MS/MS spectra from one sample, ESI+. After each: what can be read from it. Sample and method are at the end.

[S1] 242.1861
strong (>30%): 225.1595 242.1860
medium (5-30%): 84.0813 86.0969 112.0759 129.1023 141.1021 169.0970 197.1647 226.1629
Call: Ion formula C12H24N3O2+; adduct and structure open. Estimated probability 0.96. Retention 0.6 min.
Peak formulas, by exact mass: 84.0813: C5H10N+ | 86.0969: C5H12N+ | 112.0759: C6H10NO+ | 129.1023: C6H13N2O+ | 141.1021: C7H13N2O+ | 169.0970: C8H13N2O2+ | 197.1647: C11H21N2O+ | 225.1595: C12H21N2O2+ | 242.1860: C12H24N3O2+ (precursor)

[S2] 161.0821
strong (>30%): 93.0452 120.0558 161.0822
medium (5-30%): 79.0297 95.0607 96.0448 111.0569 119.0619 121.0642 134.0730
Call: Ion formula C8H9N4+; adduct and structure open. Estimated probability 0.97. Retention 0.2 min.
Peak formulas, by exact mass: 79.0297: C4H3N2+ | 93.0452: C5H5N2+ | 95.0607: C5H7N2+ | 120.0558: C6H6N3+ | 121.0642: C6H7N3+• | 161.0822: C8H9N4+ (precursor)

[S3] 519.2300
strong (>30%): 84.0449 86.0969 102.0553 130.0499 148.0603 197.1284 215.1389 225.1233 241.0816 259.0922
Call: Likely formula C21H34N4O11 ([M+H]+, ion C21H35N4O11+). Likely class: Polypeptides. Estimated probability 0.97. Retention 0.7 min.
Peak formulas, by exact mass: 84.0449: C4H6NO+ | 86.0969: C5H12N+ | 102.0553: C4H8NO2+ | 130.0499: C5H8NO3+ | 148.0603: C5H10NO4+ | 197.1284: C10H17N2O2+ | 215.1389: C10H19N2O3+ | 225.1233: C11H17N2O3+ | 241.0816: C10H13N2O5+ | 259.0922: C10H15N2O6+
Candidates for C21H34N4O11 [M+H]+, with the chance of each: CC(C)CC(NC(=O)C(N)CCC(=O)O)C(=O)NC(CCC(=O)O)C(=O)NC(CCC(=O)O)C(=O)O (in silico) (15%) | something else (85%)

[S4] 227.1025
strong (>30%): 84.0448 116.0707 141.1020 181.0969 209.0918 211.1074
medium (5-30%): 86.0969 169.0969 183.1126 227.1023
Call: Ion formula C10H15N2O4+; adduct and structure open. Possibly formed in the source. Estimated probability 0.91. Retention 0.6 min.
Peak formulas, by exact mass: 84.0448: C4H6NO+ | 86.0969: C5H12N+ | 116.0707: C5H10NO2+ | 141.1020: C7H13N2O+ | 169.0969: C8H13N2O2+ | 181.0969: C9H13N2O2+ | 183.1126: C9H15N2O2+ | 209.0918: C10H13N2O3+ | 227.1023: C10H15N2O4+ (precursor)

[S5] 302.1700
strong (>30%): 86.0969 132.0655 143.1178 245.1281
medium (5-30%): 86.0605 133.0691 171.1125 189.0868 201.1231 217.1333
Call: Likely formula C13H23N3O5 ([M+H]+, ion C13H24N3O5+). Likely class: Carboxylic acids and derivatives. Estimated probability 0.95. Retention 0.5 min.
Peak formulas, by exact mass: 86.0605: C4H8NO+ | 86.0969: C5H12N+ | 132.0655: C5H10NO3+ | 143.1178: C7H15N2O+ | 171.1125: C8H15N2O2+ | 189.0868: C7H13N2O4+ | 201.1231: C9H17N2O3+
Candidates for C13H23N3O5 [M+H]+, with the chance of each: CC(C)CC(NC(=O)CN)C(=O)N1CC(O)CC1C(=O)O (27%) | CCC(C)C(NC(=O)CN)C(=O)N1CC(O)CC1C(=O)O (in silico) (6%) | something else (67%)

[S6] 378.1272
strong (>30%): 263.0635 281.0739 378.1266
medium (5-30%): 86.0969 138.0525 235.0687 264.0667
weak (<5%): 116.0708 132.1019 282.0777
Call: Likely formula C15H21N3O7 ([M+Na]+, ion C15H21N3NaO7+). Estimated probability 0.92. Retention 0.8 min.
Peak formulas, by exact mass: 86.0969: C5H12N+ | 116.0708: C5H10NO2+ | 132.1019: C6H14NO2+ | 138.0525: C5H9NNaO2+ | 235.0687: C9H12N2NaO4+ | 263.0635: C10H12N2NaO5+ | 281.0739: C10H14N2NaO6+ | 378.1266: C15H21N3NaO7+ (precursor)
Candidates for C15H21N3O7 [M+Na]+, with the chance of each: O=C(O)CCC(NC(=O)C1CCC(=O)N1)C(=O)N1CCCC1C(=O)O (in silico) (20%) | something else (80%)

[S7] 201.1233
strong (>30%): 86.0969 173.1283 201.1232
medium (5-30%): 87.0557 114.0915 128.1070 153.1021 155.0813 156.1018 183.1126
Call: Ion formula C9H17N2O3+; adduct and structure open. Likely class: Carboxylic acids and derivatives. Estimated probability 1.00. Retention 0.7 min.
Peak formulas, by exact mass: 86.0969: C5H12N+ | 87.0557: C3H7N2O+ | 114.0915: C6H12NO+ | 128.1070: C7H14NO+ | 153.1021: C8H13N2O+ | 155.0813: C7H11N2O2+ | 156.1018: C8H14NO2+ | 173.1283: C8H17N2O2+ | 183.1126: C9H15N2O2+ | 201.1232: C9H17N2O3+ (precursor)

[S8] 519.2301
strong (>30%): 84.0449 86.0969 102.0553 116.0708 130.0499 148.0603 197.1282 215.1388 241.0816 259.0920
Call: Likely formula C21H34N4O11 ([M+H]+, ion C21H35N4O11+). Estimated probability 0.96. Retention 0.6 min.
Peak formulas, by exact mass: 84.0449: C4H6NO+ | 86.0969: C5H12N+ | 102.0553: C4H8NO2+ | 116.0708: C5H10NO2+ | 130.0499: C5H8NO3+ | 148.0603: C5H10NO4+ | 197.1282: C10H17N2O2+ | 215.1388: C10H19N2O3+ | 241.0816: C10H13N2O5+ | 259.0920: C10H15N2O6+
Candidates for C21H34N4O11 [M+H]+, with the chance of each: CC(C)CC(NC(=O)C(N)CCC(=O)O)C(=O)NC(CCC(=O)O)C(=O)NC(CCC(=O)O)C(=O)O (in silico) (15%) | something else (85%)

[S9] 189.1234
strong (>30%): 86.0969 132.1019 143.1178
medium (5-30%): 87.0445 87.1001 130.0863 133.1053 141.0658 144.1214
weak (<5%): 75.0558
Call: Ion formula C8H17N2O3+; adduct and structure open. Likely class: Carboxylic acids and derivatives. Estimated probability 1.00. Retention 0.6 min.
Peak formulas, by exact mass: 75.0558: C2H7N2O+ | 86.0969: C5H12N+ | 87.0445: C4H7O2+ | 130.0863: C6H12NO2+ | 132.1019: C6H14NO2+ | 141.0658: C6H9N2O2+ | 143.1178: C7H15N2O+

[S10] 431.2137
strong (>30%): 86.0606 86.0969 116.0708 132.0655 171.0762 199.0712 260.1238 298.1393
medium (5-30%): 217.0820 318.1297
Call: Likely formula C18H30N4O8 ([M+H]+, ion C18H31N4O8+). Estimated probability 0.97. Retention 0.7 min.
Peak formulas, by exact mass: 86.0606: C4H8NO+ | 86.0969: C5H12N+ | 116.0708: C5H10NO2+ | 132.0655: C5H10NO3+ | 171.0762: C7H11N2O3+ | 199.0712: C8H11N2O4+ | 217.0820: C8H13N2O5+ | 260.1238: C10H18N3O5+ | 298.1393: C13H20N3O5+ | 318.1297: C12H20N3O7+

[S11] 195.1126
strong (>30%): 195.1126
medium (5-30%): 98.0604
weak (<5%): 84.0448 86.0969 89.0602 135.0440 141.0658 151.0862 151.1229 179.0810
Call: Ion formula C10H15N2O2+; adduct and structure open. Estimated probability 0.96. Retention 0.8 min.
Peak formulas, by exact mass: 84.0448: C4H6NO+ | 86.0969: C5H12N+ | 98.0604: C5H8NO+ | 135.0440: C8H7O2+ | 141.0658: C6H9N2O2+ | 151.0862: C8H11N2O+ | 151.1229: C9H15N2+ | 179.0810: C9H11N2O2+ | 195.1126: C10H15N2O2+ (precursor)

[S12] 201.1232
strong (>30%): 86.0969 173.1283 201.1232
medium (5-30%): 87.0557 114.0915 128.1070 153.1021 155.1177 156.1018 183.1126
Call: Ion formula C9H17N2O3+; adduct and structure open. Estimated probability 1.00. Retention 0.6 min.
Peak formulas, by exact mass: 86.0969: C5H12N+ | 87.0557: C3H7N2O+ | 114.0915: C6H12NO+ | 128.1070: C7H14NO+ | 153.1021: C8H13N2O+ | 155.1177: C8H15N2O+ | 156.1018: C8H14NO2+ | 173.1283: C8H17N2O2+ | 183.1126: C9H15N2O2+ | 201.1232: C9H17N2O3+ (precursor)

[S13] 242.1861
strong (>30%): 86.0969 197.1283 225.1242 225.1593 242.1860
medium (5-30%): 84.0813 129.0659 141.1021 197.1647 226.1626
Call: Ion formula C12H24N3O2+; adduct and structure open. Likely class: Carboximidic acids and derivatives. Estimated probability 0.94. Retention 0.8 min.
Peak formulas, by exact mass: 84.0813: C5H10N+ | 86.0969: C5H12N+ | 129.0659: C5H9N2O2+ | 141.1021: C7H13N2O+ | 197.1283: C10H17N2O2+ | 197.1647: C11H21N2O+ | 225.1593: C12H21N2O2+ | 242.1860: C12H24N3O2+ (precursor)
Candidates for C12H23N3O2 [M+H]+, with the chance of each: 3-(4-aminobutyl)-6-(2-methylpropyl)piperazine-2,5-dione, CC(C)CC1NC(=O)C(CCCCN)NC1=O (24%) | 3-(4-aminobutyl)-6-[(2S)-butan-2-yl]piperazine-2,5-dione, CCC(C)C1NC(=O)C(CCCCN)NC1=O (in silico) (4%) | something else (72%)

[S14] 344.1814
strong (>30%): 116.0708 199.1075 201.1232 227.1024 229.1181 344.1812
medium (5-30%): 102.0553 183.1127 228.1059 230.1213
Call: Ion formula C15H26N3O6+; adduct and structure open. Likely class: Carboxylic acids and derivatives. Estimated probability 1.00. Retention 0.5 min.
Peak formulas, by exact mass: 102.0553: C4H8NO2+ | 116.0708: C5H10NO2+ | 183.1127: C9H15N2O2+ | 199.1075: C9H15N2O3+ | 201.1232: C9H17N2O3+ | 227.1024: C10H15N2O4+ | 229.1181: C10H17N2O4+ | 344.1812: C15H26N3O6+ (precursor)

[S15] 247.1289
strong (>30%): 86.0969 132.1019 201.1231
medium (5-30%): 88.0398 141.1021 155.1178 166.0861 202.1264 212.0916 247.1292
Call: Ion formula C10H19N2O5+; adduct and structure open. Estimated probability 1.00. Retention 0.7 min.
Peak formulas, by exact mass: 86.0969: C5H12N+ | 88.0398: C3H6NO2+ | 132.1019: C6H14NO2+ | 141.1021: C7H13N2O+ | 155.1178: C8H15N2O+ | 166.0861: C9H12NO2+ | 201.1231: C9H17N2O3+ | 212.0916: C10H14NO4+ | 247.1292: C10H19N2O5+ (precursor)

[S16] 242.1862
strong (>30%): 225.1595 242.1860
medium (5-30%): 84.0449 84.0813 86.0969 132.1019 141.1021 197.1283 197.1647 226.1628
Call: Likely formula C12H23N3O2 ([M+H]+, ion C12H24N3O2+). Estimated probability 0.72. Retention 0.7 min.
Peak formulas, by exact mass: 84.0449: C4H6NO+ | 84.0813: C5H10N+ | 86.0969: C5H12N+ | 132.1019: C6H14NO2+ | 141.1021: C7H13N2O+ | 197.1283: C10H17N2O2+ | 197.1647: C11H21N2O+ | 225.1595: C12H21N2O2+ | 242.1860: C12H24N3O2+ (precursor)
Candidates for C12H23N3O2 [M+H]+, with the chance of each: 3-(4-aminobutyl)-6-(2-methylpropyl)piperazine-2,5-dione, CC(C)CC1NC(=O)C(CCCCN)NC1=O (40%) | 3-(4-aminobutyl)-6-[(2S)-butan-2-yl]piperazine-2,5-dione, CCC(C)C1NC(=O)C(CCCCN)NC1=O (in silico) (10%) | something else (50%)

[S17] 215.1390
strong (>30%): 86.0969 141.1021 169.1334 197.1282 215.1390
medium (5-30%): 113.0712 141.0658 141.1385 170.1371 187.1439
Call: Ion formula C10H19N2O3+; adduct and structure open. Estimated probability 1.00. Retention 0.8 min.
Peak formulas, by exact mass: 86.0969: C5H12N+ | 113.0712: C5H9N2O+ | 141.0658: C6H9N2O2+ | 141.1021: C7H13N2O+ | 141.1385: C8H17N2+ | 169.1334: C9H17N2O+ | 187.1439: C9H19N2O2+ | 197.1282: C10H17N2O2+ | 215.1390: C10H19N2O3+ (precursor)

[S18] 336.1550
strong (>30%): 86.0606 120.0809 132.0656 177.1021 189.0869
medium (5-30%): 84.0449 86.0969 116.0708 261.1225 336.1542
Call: Likely formula C16H21N3O5 ([M+H]+, ion C16H22N3O5+). Estimated probability 0.98. Retention 0.8 min.
Peak formulas, by exact mass: 84.0449: C4H6NO+ | 86.0606: C4H8NO+ | 86.0969: C5H12N+ | 116.0708: C5H10NO2+ | 120.0809: C8H10N+ | 132.0656: C5H10NO3+ | 177.1021: C10H13N2O+ | 189.0869: C7H13N2O4+ | 261.1225: C14H17N2O3+ | 336.1542: C16H22N3O5+ (precursor)
Candidates for C16H21N3O5 [M+H]+, with the chance of each: NC(Cc1ccccc1)C(=O)NCC(=O)N1CC(O)CC1C(=O)O (in silico) (21%) | something else (79%)

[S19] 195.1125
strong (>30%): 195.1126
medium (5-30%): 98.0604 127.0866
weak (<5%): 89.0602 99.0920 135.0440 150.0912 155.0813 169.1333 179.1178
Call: Ion formula C10H15N2O2+; adduct and structure open. Estimated probability 0.94. Retention 0.6 min.
Peak formulas, by exact mass: 98.0604: C5H8NO+ | 99.0920: C5H11N2+ | 127.0866: C6H11N2O+ | 135.0440: C8H7O2+ | 150.0912: C9H12NO+ | 155.0813: C7H11N2O2+ | 195.1126: C10H15N2O2+ (precursor)

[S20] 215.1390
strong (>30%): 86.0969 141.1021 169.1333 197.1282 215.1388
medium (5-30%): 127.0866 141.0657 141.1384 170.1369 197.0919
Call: Ion formula C10H19N2O3+; adduct and structure open. Estimated probability 1.00. Retention 0.7 min.
Peak formulas, by exact mass: 86.0969: C5H12N+ | 127.0866: C6H11N2O+ | 141.0657: C6H9N2O2+ | 141.1021: C7H13N2O+ | 141.1384: C8H17N2+ | 169.1333: C9H17N2O+ | 197.1282: C10H17N2O2+ | 215.1388: C10H19N2O3+ (precursor)

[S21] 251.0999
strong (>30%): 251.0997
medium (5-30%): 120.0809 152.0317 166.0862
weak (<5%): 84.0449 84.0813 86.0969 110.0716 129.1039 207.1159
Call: Likely formula C10H16N2O4 ([M+Na]+, ion C10H16N2NaO4+). Likely class: Carboxylic acids and derivatives. Estimated probability 0.97. Retention 0.8 min.
Peak formulas, by exact mass: 84.0449: C4H6NO+ | 84.0813: C5H10N+ | 86.0969: C5H12N+ | 120.0809: C8H10N+ | 152.0317: C5H7NNaO3+ | 166.0862: C9H12NO2+ | 251.0997: C10H16N2NaO4+ (precursor)
Candidates for C10H16N2O4 [M+Na]+, with the chance of each: Pyroglutamylvaline, CC(C)C(NC(=O)C1CCC(=O)N1)C(=O)O (13%) | 3-(3,6-dioxo-5-propan-2-ylpiperazin-2-yl)propanoic acid, CC(C)C1NC(=O)C(CCC(=O)O)NC1=O (6%) | something else (81%)

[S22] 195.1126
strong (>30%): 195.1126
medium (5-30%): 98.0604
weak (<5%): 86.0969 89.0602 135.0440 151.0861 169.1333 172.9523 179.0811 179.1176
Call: Ion formula C10H15N2O2+; adduct and structure open. Estimated probability 0.93. Retention 0.7 min.
Peak formulas, by exact mass: 86.0969: C5H12N+ | 98.0604: C5H8NO+ | 135.0440: C8H7O2+ | 151.0861: C8H11N2O+ | 179.0811: C9H11N2O2+ | 195.1126: C10H15N2O2+ (precursor)

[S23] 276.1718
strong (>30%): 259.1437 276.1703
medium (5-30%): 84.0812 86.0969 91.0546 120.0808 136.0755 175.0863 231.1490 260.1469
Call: Ion formula C15H22N3O2+; adduct and structure open. Estimated probability 1.00. Retention 0.7 min.
Peak formulas, by exact mass: 84.0812: C5H10N+ | 86.0969: C5H12N+ | 91.0546: C7H7+ | 120.0808: C8H10N+ | 136.0755: C8H10NO+ | 175.0863: C10H11N2O+ | 231.1490: C14H19N2O+ | 259.1437: C15H19N2O2+ | 276.1703: C15H22N3O2+ (precursor)
Candidates for C15H21N3O2 [M+H]+, with the chance of each: 3-(4-aminobutyl)-6-benzylpiperazine-2,5-dione, NCCCCC1NC(=O)C(Cc2ccccc2)NC1=O (41%) | something else (59%)

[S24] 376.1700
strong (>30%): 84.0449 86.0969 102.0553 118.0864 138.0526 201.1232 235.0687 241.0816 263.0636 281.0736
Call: Likely formula C15H25N3O8 ([M+H]+, ion C15H26N3O8+). Estimated probability 0.93. Retention 0.6 min.
Peak formulas, by exact mass: 84.0449: C4H6NO+ | 86.0969: C5H12N+ | 102.0553: C4H8NO2+ | 118.0864: C5H12NO2+ | 201.1232: C9H17N2O3+ | 241.0816: C10H13N2O5+ | 263.0636: C9H13NO8+•

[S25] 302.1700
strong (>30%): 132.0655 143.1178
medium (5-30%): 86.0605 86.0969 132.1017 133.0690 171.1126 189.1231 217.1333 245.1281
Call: Likely formula C13H23N3O5 ([M+H]+, ion C13H24N3O5+). Likely class: Carboxylic acids and derivatives. Estimated probability 0.96. Retention 0.6 min.
Peak formulas, by exact mass: 86.0605: C4H8NO+ | 86.0969: C5H12N+ | 132.0655: C5H10NO3+ | 132.1017: C6H14NO2+ | 143.1178: C7H15N2O+ | 171.1126: C8H15N2O2+ | 189.1231: C8H17N2O3+
Candidates for C13H23N3O5 [M+H]+, with the chance of each: CC(C)CC(NC(=O)CN)C(=O)N1CC(O)CC1C(=O)O (27%) | CCC(C)C(NC(=O)CN)C(=O)N1CC(O)CC1C(=O)O (in silico) (6%) | something else (67%)

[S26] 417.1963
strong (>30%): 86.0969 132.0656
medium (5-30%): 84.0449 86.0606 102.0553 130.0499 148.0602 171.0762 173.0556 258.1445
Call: Likely formula C17H28N4O8 ([M+H]+, ion C17H29N4O8+). Estimated probability 0.98. Retention 0.6 min.
Peak formulas, by exact mass: 84.0449: C4H6NO+ | 86.0606: C4H8NO+ | 86.0969: C5H12N+ | 102.0553: C4H8NO2+ | 130.0499: C5H8NO3+ | 132.0656: C5H10NO3+ | 148.0602: C5H10NO4+ | 171.0762: C7H11N2O3+ | 173.0556: C6H9N2O4+ | 258.1445: C11H20N3O4+
Candidates for C17H28N4O8 [M+H]+, with the chance of each: CCC(C)C(NC(=O)C(CC(=O)O)NC(=O)CN)C(=O)N1CC(O)CC1C(=O)O (in silico) (7%) | CC(C)CC(NC(=O)CNC(=O)C(N)CC(=O)O)C(=O)N1CC(O)CC1C(=O)O (in silico) (3%) | something else (90%)

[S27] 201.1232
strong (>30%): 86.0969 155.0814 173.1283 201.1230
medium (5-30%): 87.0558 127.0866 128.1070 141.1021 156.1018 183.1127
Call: Ion formula C9H17N2O3+; adduct and structure open. Possibly formed in the source. Estimated probability 1.00. Retention 0.8 min.
Peak formulas, by exact mass: 86.0969: C5H12N+ | 87.0558: C3H7N2O+ | 127.0866: C6H11N2O+ | 128.1070: C7H14NO+ | 141.1021: C7H13N2O+ | 155.0814: C7H11N2O2+ | 156.1018: C8H14NO2+ | 173.1283: C8H17N2O2+ | 183.1127: C9H15N2O2+ | 201.1230: C9H17N2O3+ (precursor)

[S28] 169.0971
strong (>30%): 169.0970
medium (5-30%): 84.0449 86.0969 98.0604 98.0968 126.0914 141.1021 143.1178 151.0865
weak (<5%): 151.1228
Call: Ion formula C8H13N2O2+; adduct and structure open. Possibly formed in the source. Estimated probability 0.99. Retention 0.6 min.
Peak formulas, by exact mass: 84.0449: C4H6NO+ | 86.0969: C5H12N+ | 98.0604: C5H8NO+ | 98.0968: C6H12N+ | 126.0914: C7H12NO+ | 141.1021: C7H13N2O+ | 151.0865: C8H11N2O+ | 169.0970: C8H13N2O2+ (precursor)

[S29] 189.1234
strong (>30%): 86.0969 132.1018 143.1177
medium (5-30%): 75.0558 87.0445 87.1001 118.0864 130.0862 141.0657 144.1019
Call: Ion formula C8H17N2O3+; adduct and structure open. Likely class: Carboxylic acids and derivatives. Estimated probability 1.00. Retention 0.5 min.
Peak formulas, by exact mass: 75.0558: C2H7N2O+ | 86.0969: C5H12N+ | 87.0445: C4H7O2+ | 118.0864: C5H12NO2+ | 130.0862: C6H12NO2+ | 132.1018: C6H14NO2+ | 141.0657: C6H9N2O2+ | 143.1177: C7H15N2O+ | 144.1019: C7H14NO2+

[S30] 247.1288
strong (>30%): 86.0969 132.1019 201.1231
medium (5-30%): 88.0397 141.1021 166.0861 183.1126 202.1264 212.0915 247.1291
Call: Ion formula C10H19N2O5+; adduct and structure open. Likely class: Carboxylic acids and derivatives. Estimated probability 1.00. Retention 0.6 min.
Peak formulas, by exact mass: 86.0969: C5H12N+ | 88.0397: C3H6NO2+ | 132.1019: C6H14NO2+ | 141.1021: C7H13N2O+ | 166.0861: C9H12NO2+ | 183.1126: C9H15N2O2+ | 201.1231: C9H17N2O3+ | 212.0915: C10H14NO4+ | 247.1291: C10H19N2O5+ (precursor)

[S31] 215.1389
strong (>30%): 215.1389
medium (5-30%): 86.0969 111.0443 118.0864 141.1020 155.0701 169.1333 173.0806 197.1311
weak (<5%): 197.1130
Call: Ion formula C10H19N2O3+; adduct and structure open. Likely class: Carboxylic acids and derivatives. Estimated probability 0.99. Retention 0.9 min.
Peak formulas, by exact mass: 86.0969: C5H12N+ | 111.0443: C6H7O2+ | 118.0864: C5H12NO2+ | 141.1020: C7H13N2O+ | 155.0701: C8H11O3+ | 169.1333: C9H17N2O+ | 215.1389: C10H19N2O3+ (precursor)

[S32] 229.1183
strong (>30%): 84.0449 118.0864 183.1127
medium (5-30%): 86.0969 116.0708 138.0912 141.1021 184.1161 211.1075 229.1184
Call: [M+H]+ of C10H16N2O4. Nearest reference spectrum Pyroglutamylvaline, CC(C)C(NC(=O)C1CCC(=O)N1)C(=O)O; the fit is partial, so an isomer is as likely. Retention 0.7 min.
Peak formulas, by exact mass: 84.0449: C4H6NO+ | 86.0969: C5H12N+ | 116.0708: C5H10NO2+ | 118.0864: C5H12NO2+ | 138.0912: C8H12NO+ | 183.1127: C9H15N2O2+ | 211.1075: C10H15N2O3+ | 229.1184: C10H17N2O4+ (precursor)

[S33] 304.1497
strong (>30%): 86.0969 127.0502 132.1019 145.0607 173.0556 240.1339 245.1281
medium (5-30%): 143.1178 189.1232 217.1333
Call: Likely formula C12H21N3O6 ([M+H]+, ion C12H22N3O6+). Likely class: Polypeptides. Estimated probability 0.96. Retention 0.7 min.
Peak formulas, by exact mass: 86.0969: C5H12N+ | 127.0502: C5H7N2O2+ | 132.1019: C6H14NO2+ | 143.1178: C7H15N2O+ | 145.0607: C5H9N2O3+ | 173.0556: C6H9N2O4+ | 189.1232: C8H17N2O3+ | 240.1339: C11H18N3O3+
Candidates for C12H21N3O6 [M+H]+, with the chance of each: Asp-Gly-Leu, CC(C)CC(NC(=O)CNC(=O)C(N)CC(=O)O)C(=O)O (16%) | Asp-Gly-Ile, CCC(C)C(NC(=O)CNC(=O)C(N)CC(=O)O)C(=O)O (9%) | something else (75%)

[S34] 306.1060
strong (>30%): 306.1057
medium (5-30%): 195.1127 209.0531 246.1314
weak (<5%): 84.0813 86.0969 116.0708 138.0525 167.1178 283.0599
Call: Likely formula C12H17N3O5 ([M+Na]+, ion C12H17N3NaO5+). Estimated probability 0.97. Retention 0.6 min.
Peak formulas, by exact mass: 84.0813: C5H10N+ | 86.0969: C5H12N+ | 116.0708: C5H10NO2+ | 138.0525: C5H9NNaO2+ | 167.1178: C9H15N2O+ | 195.1127: C10H15N2O2+ | 209.0531: C7H10N2NaO4+ | 306.1057: C12H17N3NaO5+ (precursor)
Candidates for C12H17N3O5 [M+Na]+, with the chance of each: O=C1CCC(C(=O)NCC(=O)N2CCCC2C(=O)O)N1 (49%) | something else (51%)

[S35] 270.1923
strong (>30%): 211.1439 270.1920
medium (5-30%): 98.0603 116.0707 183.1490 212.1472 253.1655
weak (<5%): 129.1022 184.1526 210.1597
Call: Ion formula C12H24N5O2+; adduct and structure open. Likely class: Carboxylic acids and derivatives. Estimated probability 1.00. Retention 0.5 min.
Peak formulas, by exact mass: 98.0603: C5H8NO+ | 116.0707: C5H10NO2+ | 183.1490: C10H19N2O+ | 211.1439: C11H19N2O2+ | 253.1655: C12H21N4O2+ | 270.1920: C12H24N5O2+ (precursor)

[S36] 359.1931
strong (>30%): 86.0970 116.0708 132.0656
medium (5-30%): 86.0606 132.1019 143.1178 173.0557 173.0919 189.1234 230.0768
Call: Likely formula C15H26N4O6 ([M+H]+, ion C15H27N4O6+). Likely class: Carboxylic acids and derivatives. Estimated probability 1.00. Retention 0.8 min.
Peak formulas, by exact mass: 86.0606: C4H8NO+ | 86.0970: C5H12N+ | 116.0708: C5H10NO2+ | 132.0656: C5H10NO3+ | 132.1019: C6H14NO2+ | 143.1178: C7H15N2O+ | 173.0557: C6H9N2O4+ | 173.0919: C7H13N2O3+ | 189.1234: C8H17N2O3+ | 230.0768: C8H12N3O5+

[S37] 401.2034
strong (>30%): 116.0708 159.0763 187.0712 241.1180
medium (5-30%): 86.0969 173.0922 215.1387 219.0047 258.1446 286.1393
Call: Likely formula C17H28N4O7 ([M+H]+, ion C17H29N4O7+). Likely class: Carboxylic acids and derivatives. Estimated probability 0.93. Retention 0.8 min.
Peak formulas, by exact mass: 86.0969: C5H12N+ | 116.0708: C5H10NO2+ | 159.0763: C6H11N2O3+ | 173.0922: C7H13N2O3+ | 187.0712: C7H11N2O4+ | 215.1387: C10H19N2O3+ | 241.1180: C11H17N2O4+ | 258.1446: C11H20N3O4+ | 286.1393: C12H20N3O5+

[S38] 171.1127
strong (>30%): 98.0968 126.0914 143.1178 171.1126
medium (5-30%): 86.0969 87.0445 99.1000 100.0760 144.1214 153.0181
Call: Ion formula C8H15N2O2+; adduct and structure open. Likely class: Carboxylic acids and derivatives. Estimated probability 1.00. Retention 0.7 min.
Peak formulas, by exact mass: 86.0969: C5H12N+ | 87.0445: C4H7O2+ | 98.0968: C6H12N+ | 100.0760: C5H10NO+ | 126.0914: C7H12NO+ | 143.1178: C7H15N2O+ | 171.1126: C8H15N2O2+ (precursor)

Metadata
Organism: Rothia sp.
MS platform: Q-Exactive
Preparation in this study: Methanol extracts of Rothia isolates analysed by non-targeted LC-MS/MS on a Q-Exactive.
Strain: isolate 32
Extract: methanol
Dataset: Rothia Isolates
